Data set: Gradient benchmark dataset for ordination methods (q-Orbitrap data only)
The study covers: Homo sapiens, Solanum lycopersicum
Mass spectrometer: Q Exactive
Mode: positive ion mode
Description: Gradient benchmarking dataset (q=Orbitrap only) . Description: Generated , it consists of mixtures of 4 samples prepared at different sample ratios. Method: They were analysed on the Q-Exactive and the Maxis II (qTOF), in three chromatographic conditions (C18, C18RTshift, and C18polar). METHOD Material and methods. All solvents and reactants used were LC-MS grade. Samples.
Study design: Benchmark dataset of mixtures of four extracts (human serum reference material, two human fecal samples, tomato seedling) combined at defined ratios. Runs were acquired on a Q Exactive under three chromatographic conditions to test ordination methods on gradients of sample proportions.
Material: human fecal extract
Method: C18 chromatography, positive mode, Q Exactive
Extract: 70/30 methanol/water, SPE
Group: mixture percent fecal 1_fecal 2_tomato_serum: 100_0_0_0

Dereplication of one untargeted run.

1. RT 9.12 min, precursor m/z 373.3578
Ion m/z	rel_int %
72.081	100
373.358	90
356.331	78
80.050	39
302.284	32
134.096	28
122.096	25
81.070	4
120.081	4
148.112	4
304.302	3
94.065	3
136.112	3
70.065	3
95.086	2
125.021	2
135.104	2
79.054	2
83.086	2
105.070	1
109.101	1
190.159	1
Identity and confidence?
Tentative composition C25H45N2+. (p = 0.76).
Fragment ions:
- 72.081: C4H10N+
- 80.050: C5H6N+
- 81.070: C6H9+
- 120.081: C8H10N+
- 122.096: C8H12N+
- 134.096: C9H12N+
- 302.284: C21H36N+ loss of C4H9N
- 356.331: C25H42N+ loss of NH3
- 373.358: C25H45N2+ precursor

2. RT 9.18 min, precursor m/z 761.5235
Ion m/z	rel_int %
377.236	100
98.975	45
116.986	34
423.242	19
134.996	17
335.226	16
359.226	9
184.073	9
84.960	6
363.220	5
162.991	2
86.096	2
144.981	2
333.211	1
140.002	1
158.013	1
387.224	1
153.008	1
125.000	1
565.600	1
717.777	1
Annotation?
Unknown.

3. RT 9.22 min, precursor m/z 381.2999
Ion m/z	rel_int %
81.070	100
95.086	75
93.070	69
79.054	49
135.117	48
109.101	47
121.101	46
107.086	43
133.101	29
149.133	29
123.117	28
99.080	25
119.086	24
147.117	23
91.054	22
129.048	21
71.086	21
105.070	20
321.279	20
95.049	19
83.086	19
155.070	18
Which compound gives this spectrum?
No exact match. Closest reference: Avocadene 1-acetate, C=CCCCCCCCCCCCC(O)CC(O)COC(C)=O ([M+H-H2O]+ 311.2581), shifted by +70.0419 (+C4H6O). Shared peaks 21, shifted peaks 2. That gives C23H41O4+. The formula is firmer than the structure.
Fragment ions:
- 79.054: C6H7+
- 81.070: C6H9+
- 83.086: C6H11+
- 91.054: C7H7+
- 93.070: C7H9+
- 95.049: C6H7O+
- 95.086: C7H11+
- 99.080: C6H11O+
- 105.070: C8H9+
- 107.086: C8H11+
- 109.101: C8H13+
- 147.117: C11H15+
- 149.133: C11H17+
- 321.279: C21H37O2+ loss of C2H4O2

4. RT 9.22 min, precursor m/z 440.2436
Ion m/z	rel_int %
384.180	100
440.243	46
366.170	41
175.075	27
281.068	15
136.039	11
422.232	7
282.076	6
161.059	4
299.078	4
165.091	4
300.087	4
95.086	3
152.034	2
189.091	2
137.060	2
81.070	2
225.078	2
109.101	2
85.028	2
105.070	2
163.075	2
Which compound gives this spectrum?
The ion is C26H34NO5+. (p = 0.99).
Fragment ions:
- 136.039: C7H6NO2+
- 161.059: C10H9O2+
- 175.075: C11H11O2+
- 281.068: C16H11NO4+•
- 282.076: C16H12NO4+
- 366.170: C22H24NO4+ loss of C4H10O
- 384.180: C22H26NO5+ loss of C4H8
- 422.232: C26H32NO4+ loss of H2O
- 440.243: C26H34NO5+ precursor

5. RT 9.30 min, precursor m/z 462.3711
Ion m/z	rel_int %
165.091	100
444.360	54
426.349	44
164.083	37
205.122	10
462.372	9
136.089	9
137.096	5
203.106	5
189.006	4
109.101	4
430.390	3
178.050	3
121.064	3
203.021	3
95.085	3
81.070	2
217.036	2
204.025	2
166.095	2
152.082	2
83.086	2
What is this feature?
The ion is best explained as C25H53NO4P+.
Fragment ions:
- 137.096: C9H13O+
- 444.360: C25H51NO3P+ loss of H2O
- 462.372: C25H53NO4P+ precursor

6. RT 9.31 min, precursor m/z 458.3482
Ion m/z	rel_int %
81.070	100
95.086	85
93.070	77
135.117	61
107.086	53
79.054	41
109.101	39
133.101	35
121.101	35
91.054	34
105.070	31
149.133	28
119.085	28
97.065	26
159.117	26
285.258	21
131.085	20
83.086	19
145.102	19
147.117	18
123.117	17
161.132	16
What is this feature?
Likely formula C25H44O6 ([M+NH4]+, ion C25H48NO6+). (p = 0.96).
Fragment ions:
- 79.054: C6H7+
- 81.070: C6H9+
- 83.086: C6H11+
- 91.054: C7H7+
- 93.070: C7H9+
- 95.086: C7H11+
- 97.065: C6H9O+
- 105.070: C8H9+
- 107.086: C8H11+
- 109.101: C8H13+
- 119.085: C9H11+
- 131.085: C10H11+
- 145.102: C11H13+
- 147.117: C11H15+
- 149.133: C11H17+
- 159.117: C12H15+
- 161.132: C12H17+

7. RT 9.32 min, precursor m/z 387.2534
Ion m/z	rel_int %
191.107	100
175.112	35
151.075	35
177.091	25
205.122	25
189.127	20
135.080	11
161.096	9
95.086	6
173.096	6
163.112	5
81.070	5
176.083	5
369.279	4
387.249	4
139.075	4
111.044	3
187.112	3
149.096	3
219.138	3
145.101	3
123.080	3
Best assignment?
The ion is C24H35O4+. (p = 0.92).
Fragment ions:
- 81.070: C6H9+
- 95.086: C7H11+
- 135.080: C9H11O+
- 151.075: C9H11O2+
- 161.096: C11H13O+
- 163.112: C11H15O+
- 173.096: C12H13O+
- 175.112: C12H15O+
- 177.091: C11H13O2+
- 189.127: C13H17O+
- 191.107: C12H15O2+
- 205.122: C13H17O2+
- 387.249: C24H35O4+ precursor

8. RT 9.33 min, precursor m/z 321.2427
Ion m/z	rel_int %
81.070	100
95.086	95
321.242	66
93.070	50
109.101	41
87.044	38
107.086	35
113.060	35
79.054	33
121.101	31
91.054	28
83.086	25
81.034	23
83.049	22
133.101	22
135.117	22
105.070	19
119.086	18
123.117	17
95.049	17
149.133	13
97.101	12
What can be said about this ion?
The ion is C20H33O3+. (p = 1.00).
Fragment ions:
- 79.054: C6H7+
- 81.034: C5H5O+
- 81.070: C6H9+
- 83.049: C5H7O+
- 83.086: C6H11+
- 87.044: C4H7O2+
- 91.054: C7H7+
- 93.070: C7H9+
- 95.049: C6H7O+
- 95.086: C7H11+
- 97.101: C7H13+
- 105.070: C8H9+
- 107.086: C8H11+
- 109.101: C8H13+
- 113.060: C6H9O2+
- 119.086: C9H11+
- 149.133: C11H17+
- 321.242: C20H33O3+ precursor

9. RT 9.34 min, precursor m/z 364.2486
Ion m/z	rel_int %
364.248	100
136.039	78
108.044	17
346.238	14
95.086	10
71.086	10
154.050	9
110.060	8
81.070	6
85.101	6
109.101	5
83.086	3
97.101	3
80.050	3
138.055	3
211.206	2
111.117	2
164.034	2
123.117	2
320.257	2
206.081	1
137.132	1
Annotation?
The ion is C21H34NO4+. Likely class: Benzene and substituted derivatives. (p = 1.00).
Fragment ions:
- 71.086: C5H11+
- 81.070: C6H9+
- 83.086: C6H11+
- 85.101: C6H13+
- 95.086: C7H11+
- 97.101: C7H13+
- 108.044: C6H6NO+
- 109.101: C8H13+
- 110.060: C6H8NO+
- 136.039: C7H6NO2+
- 154.050: C7H8NO3+
- 346.238: C21H32NO3+ loss of H2O
- 364.248: C21H34NO4+ precursor

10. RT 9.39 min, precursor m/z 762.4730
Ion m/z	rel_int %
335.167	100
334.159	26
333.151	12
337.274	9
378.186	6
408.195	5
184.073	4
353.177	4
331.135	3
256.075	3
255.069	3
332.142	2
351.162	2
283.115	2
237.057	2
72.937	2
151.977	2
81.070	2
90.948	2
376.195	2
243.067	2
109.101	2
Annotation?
Unknown.

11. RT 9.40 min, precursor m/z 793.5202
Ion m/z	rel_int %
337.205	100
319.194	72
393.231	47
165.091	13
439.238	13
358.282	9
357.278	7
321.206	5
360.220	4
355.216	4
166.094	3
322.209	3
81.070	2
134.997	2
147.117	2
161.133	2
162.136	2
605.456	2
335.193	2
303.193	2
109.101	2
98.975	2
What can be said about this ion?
Not annotated.

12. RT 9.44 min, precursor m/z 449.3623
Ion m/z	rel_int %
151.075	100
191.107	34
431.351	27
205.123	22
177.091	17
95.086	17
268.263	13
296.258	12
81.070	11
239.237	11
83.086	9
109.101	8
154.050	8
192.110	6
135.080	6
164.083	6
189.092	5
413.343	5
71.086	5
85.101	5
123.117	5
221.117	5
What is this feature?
The ion is C28H49O4+. Likely class: Prenol lipids. (p = 0.99).
Fragment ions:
- 71.086: C5H11+
- 81.070: C6H9+
- 83.086: C6H11+
- 85.101: C6H13+
- 95.086: C7H11+
- 109.101: C8H13+
- 135.080: C9H11O+
- 151.075: C9H11O2+
- 177.091: C11H13O2+
- 189.092: C12H13O2+
- 191.107: C12H15O2+
- 205.123: C13H17O2+
- 221.117: C13H17O3+
- 239.237: C16H31O+
- 431.351: C28H47O3+ loss of H2O

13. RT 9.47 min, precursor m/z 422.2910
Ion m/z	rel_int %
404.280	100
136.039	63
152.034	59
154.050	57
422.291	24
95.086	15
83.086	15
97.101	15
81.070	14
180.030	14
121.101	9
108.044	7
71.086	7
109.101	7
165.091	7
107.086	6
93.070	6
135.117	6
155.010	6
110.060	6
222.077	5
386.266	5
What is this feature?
The ion is C24H40NO5+. Likely class: Benzene and substituted derivatives. (p = 1.00).
Fragment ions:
- 71.086: C5H11+
- 81.070: C6H9+
- 83.086: C6H11+
- 93.070: C7H9+
- 95.086: C7H11+
- 97.101: C7H13+
- 107.086: C8H11+
- 108.044: C6H6NO+
- 109.101: C8H13+
- 110.060: C6H8NO+
- 136.039: C7H6NO2+
- 152.034: C7H6NO3+
- 154.050: C7H8NO3+
- 165.091: C10H13O2+
- 180.030: C8H6NO4+
- 222.077: C11H12NO4+
- 404.280: C24H38NO4+ loss of H2O
- 422.291: C24H40NO5+ precursor

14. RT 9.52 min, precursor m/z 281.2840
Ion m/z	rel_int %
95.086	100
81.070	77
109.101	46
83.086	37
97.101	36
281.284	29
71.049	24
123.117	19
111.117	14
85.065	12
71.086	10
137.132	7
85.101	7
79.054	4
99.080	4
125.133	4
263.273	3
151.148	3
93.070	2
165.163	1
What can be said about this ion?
The ion is C19H37O+. (p = 1.00).
Fragment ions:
- 71.049: C4H7O+
- 71.086: C5H11+
- 79.054: C6H7+
- 81.070: C6H9+
- 83.086: C6H11+
- 85.065: C5H9O+
- 85.101: C6H13+
- 95.086: C7H11+
- 97.101: C7H13+
- 99.080: C6H11O+
- 109.101: C8H13+
- 111.117: C8H15+
- 125.133: C9H17+
- 137.132: C10H17+
- 281.284: C19H37O+ precursor

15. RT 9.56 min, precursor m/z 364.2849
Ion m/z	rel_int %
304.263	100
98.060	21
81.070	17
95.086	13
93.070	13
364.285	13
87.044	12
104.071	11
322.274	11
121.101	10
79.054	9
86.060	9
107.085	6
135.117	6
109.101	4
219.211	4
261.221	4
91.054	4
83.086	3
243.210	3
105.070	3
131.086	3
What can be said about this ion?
The ion is C22H38NO3+. (p = 0.99).
Fragment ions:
- 79.054: C6H7+
- 81.070: C6H9+
- 86.060: C4H8NO+
- 87.044: C4H7O2+
- 93.070: C7H9+
- 95.086: C7H11+
- 98.060: C5H8NO+
- 104.071: C4H10NO2+
- 107.085: C8H11+
- 109.101: C8H13+
- 219.211: C16H27+
- 261.221: C18H29O+
- 304.263: C20H34NO+ loss of C2H4O2
- 322.274: C20H36NO2+ loss of C2H2O
- 364.285: C22H38NO3+ precursor
Candidates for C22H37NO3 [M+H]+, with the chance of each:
- 10% CCC=CCC=CCC=CCCCCCCCC(=O)NCCOC(C)=O (in silico)
- 90% not listed

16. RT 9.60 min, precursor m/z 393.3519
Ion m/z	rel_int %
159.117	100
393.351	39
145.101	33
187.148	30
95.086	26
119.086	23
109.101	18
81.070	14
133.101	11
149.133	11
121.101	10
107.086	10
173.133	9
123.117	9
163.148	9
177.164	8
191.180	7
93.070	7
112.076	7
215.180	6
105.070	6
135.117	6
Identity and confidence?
The ion is C29H45+. (p = 1.00).
Fragment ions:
- 81.070: C6H9+
- 93.070: C7H9+
- 95.086: C7H11+
- 105.070: C8H9+
- 107.086: C8H11+
- 109.101: C8H13+
- 119.086: C9H11+
- 145.101: C11H13+
- 149.133: C11H17+
- 159.117: C12H15+
- 163.148: C12H19+
- 173.133: C13H17+
- 177.164: C13H21+
- 187.148: C14H19+
- 191.180: C14H23+
- 215.180: C16H23+
- 393.351: C29H45+ precursor

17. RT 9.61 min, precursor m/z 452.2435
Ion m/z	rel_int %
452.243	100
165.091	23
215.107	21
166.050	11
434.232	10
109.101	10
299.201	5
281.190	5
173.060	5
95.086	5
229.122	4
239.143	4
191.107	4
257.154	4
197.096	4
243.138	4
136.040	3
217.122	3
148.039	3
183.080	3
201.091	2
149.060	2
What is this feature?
The ion is C27H34NO5+. (p = 0.95).
Fragment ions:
- 95.086: C7H11+
- 109.101: C8H13+
- 136.040: C7H6NO2+
- 148.039: C8H6NO2+
- 149.060: C9H9O2+
- 165.091: C10H13O2+
- 166.050: C8H8NO3+
- 173.060: C11H9O2+
- 183.080: C13H11O+
- 191.107: C12H15O2+
- 197.096: C14H13O+
- 201.091: C13H13O2+
- 215.107: C14H15O2+
- 217.122: C14H17O2+
- 229.122: C15H17O2+
- 239.143: C17H19O+
- 243.138: C16H19O2+
- 257.154: C17H21O2+
- 281.190: C20H25O+
- 299.201: C20H27O2+
- 434.232: C27H32NO4+ loss of H2O
- 452.243: C27H34NO5+ precursor

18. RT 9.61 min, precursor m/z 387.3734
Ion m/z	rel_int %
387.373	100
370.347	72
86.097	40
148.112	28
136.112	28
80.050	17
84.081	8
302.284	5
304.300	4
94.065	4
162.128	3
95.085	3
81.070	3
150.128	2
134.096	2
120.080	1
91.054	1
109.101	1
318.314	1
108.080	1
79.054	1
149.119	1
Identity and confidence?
The ion is C26H47N2+. (p = 0.95).
Fragment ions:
- 80.050: C5H6N+
- 81.070: C6H9+
- 84.081: C5H10N+
- 86.097: C5H12N+
- 94.065: C6H8N+
- 95.085: C7H11+
- 136.112: C9H14N+
- 148.112: C10H14N+
- 162.128: C11H16N+
- 302.284: C21H36N+ loss of C5H11N
- 304.300: C21H38N+ loss of C5H9N
- 370.347: C26H44N+ loss of NH3
- 387.373: C26H47N2+ precursor

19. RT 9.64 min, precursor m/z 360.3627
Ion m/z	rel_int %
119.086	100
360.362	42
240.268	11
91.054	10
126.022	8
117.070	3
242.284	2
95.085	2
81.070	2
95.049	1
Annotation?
The ion is C25H46N+. Likely class: Benzene and substituted derivatives. (p = 1.00).
Fragment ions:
- 91.054: C7H7+
- 119.086: C9H11+
- 240.268: C16H34N+
- 360.362: C25H46N+ precursor

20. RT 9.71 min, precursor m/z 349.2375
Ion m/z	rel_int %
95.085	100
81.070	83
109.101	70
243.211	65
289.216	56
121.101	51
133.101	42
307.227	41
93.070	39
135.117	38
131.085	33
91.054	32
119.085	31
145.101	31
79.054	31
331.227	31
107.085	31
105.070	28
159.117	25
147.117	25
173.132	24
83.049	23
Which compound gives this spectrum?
The ion is C21H33O4+. (p = 1.00).
Fragment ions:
- 79.054: C6H7+
- 81.070: C6H9+
- 83.049: C5H7O+
- 91.054: C7H7+
- 93.070: C7H9+
- 95.085: C7H11+
- 105.070: C8H9+
- 107.085: C8H11+
- 109.101: C8H13+
- 119.085: C9H11+
- 131.085: C10H11+
- 145.101: C11H13+
- 147.117: C11H15+
- 159.117: C12H15+
- 173.132: C13H17+
- 243.211: C18H27+
- 289.216: C19H29O2+ loss of C2H4O2
- 307.227: C19H31O3+ loss of C2H2O
- 331.227: C21H31O3+ loss of H2O

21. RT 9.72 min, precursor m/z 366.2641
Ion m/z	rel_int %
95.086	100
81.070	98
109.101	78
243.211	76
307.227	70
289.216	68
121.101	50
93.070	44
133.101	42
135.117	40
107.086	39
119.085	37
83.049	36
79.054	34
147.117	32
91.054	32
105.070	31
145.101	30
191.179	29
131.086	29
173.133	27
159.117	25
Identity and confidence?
The ion is C21H36NO4+. (p = 1.00).
Fragment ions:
- 79.054: C6H7+
- 81.070: C6H9+
- 83.049: C5H7O+
- 91.054: C7H7+
- 93.070: C7H9+
- 95.086: C7H11+
- 105.070: C8H9+
- 107.086: C8H11+
- 109.101: C8H13+
- 119.085: C9H11+
- 131.086: C10H11+
- 145.101: C11H13+
- 147.117: C11H15+
- 159.117: C12H15+
- 173.133: C13H17+
- 191.179: C14H23+
- 243.211: C18H27+
- 289.216: C19H29O2+ loss of C2H7NO2
- 307.227: C19H31O3+ loss of C2H5NO

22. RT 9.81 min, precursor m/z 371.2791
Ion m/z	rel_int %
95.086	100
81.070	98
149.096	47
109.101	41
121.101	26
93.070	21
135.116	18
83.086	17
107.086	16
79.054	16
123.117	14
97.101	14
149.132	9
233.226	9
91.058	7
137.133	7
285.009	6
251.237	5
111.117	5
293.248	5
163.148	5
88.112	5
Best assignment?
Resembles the [M+H]+ spectrum of Avocadene 2-acetate (C=CCCCCCCCCCCCC(O)CC(CO)OC(C)=O, m/z 329.2686); the precursor differs by +C2H2O. 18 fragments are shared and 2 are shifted. Likely C21H38O5, observed as [M+H]+. The scaffold is a hypothesis.
Fragment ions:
- 79.054: C6H7+
- 81.070: C6H9+
- 83.086: C6H11+
- 93.070: C7H9+
- 95.086: C7H11+
- 97.101: C7H13+
- 107.086: C8H11+
- 109.101: C8H13+
- 111.117: C8H15+
- 137.133: C10H17+
- 149.096: C10H13O+
- 149.132: C11H17+
- 163.148: C12H19+
- 233.226: C17H29+
- 251.237: C17H31O+
- 293.248: C19H33O2+ loss of C2H6O3

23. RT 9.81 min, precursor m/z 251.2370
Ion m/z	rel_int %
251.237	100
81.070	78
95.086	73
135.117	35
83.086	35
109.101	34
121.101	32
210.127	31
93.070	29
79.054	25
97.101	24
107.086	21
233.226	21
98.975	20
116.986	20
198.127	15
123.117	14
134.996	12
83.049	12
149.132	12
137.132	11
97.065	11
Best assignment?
The ion is C17H31O+. (p = 1.00).
Fragment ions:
- 79.054: C6H7+
- 81.070: C6H9+
- 83.049: C5H7O+
- 83.086: C6H11+
- 93.070: C7H9+
- 95.086: C7H11+
- 97.065: C6H9O+
- 97.101: C7H13+
- 107.086: C8H11+
- 109.101: C8H13+
- 137.132: C10H17+
- 149.132: C11H17+
- 233.226: C17H29+ loss of H2O
- 251.237: C17H31O+ precursor

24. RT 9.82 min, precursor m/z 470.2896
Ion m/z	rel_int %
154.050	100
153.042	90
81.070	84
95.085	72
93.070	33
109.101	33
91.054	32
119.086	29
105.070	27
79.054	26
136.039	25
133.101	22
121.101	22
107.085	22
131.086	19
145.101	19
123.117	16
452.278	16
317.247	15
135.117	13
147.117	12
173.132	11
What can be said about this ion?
Tentative composition C28H40NO5+. (p = 0.86).
Fragment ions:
- 79.054: C6H7+
- 81.070: C6H9+
- 91.054: C7H7+
- 93.070: C7H9+
- 95.085: C7H11+
- 105.070: C8H9+
- 107.085: C8H11+
- 109.101: C8H13+
- 119.086: C9H11+
- 131.086: C10H11+
- 136.039: C7H6NO2+
- 145.101: C11H13+
- 147.117: C11H15+
- 153.042: C7H7NO3+•
- 154.050: C7H8NO3+
- 173.132: C13H17+
- 317.247: C21H33O2+
- 452.278: C28H38NO4+ loss of H2O

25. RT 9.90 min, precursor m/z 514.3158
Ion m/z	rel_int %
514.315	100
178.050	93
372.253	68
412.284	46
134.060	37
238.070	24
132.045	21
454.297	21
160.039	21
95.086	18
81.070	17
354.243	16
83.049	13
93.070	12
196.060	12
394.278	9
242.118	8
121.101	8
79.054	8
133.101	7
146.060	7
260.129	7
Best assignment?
The ion is C30H44NO6+. (p = 0.98).
Fragment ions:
- 79.054: C6H7+
- 81.070: C6H9+
- 83.049: C5H7O+
- 93.070: C7H9+
- 95.086: C7H11+
- 132.045: C8H6NO+
- 134.060: C8H8NO+
- 146.060: C9H8NO+
- 160.039: C9H6NO2+
- 178.050: C9H8NO3+
- 196.060: C9H10NO4+
- 238.070: C11H12NO5+
- 242.118: C15H16NO2+
- 260.129: C15H18NO3+
- 354.243: C23H32NO2+
- 372.253: C23H34NO3+
- 412.284: C26H38NO3+
- 514.315: C30H44NO6+ precursor
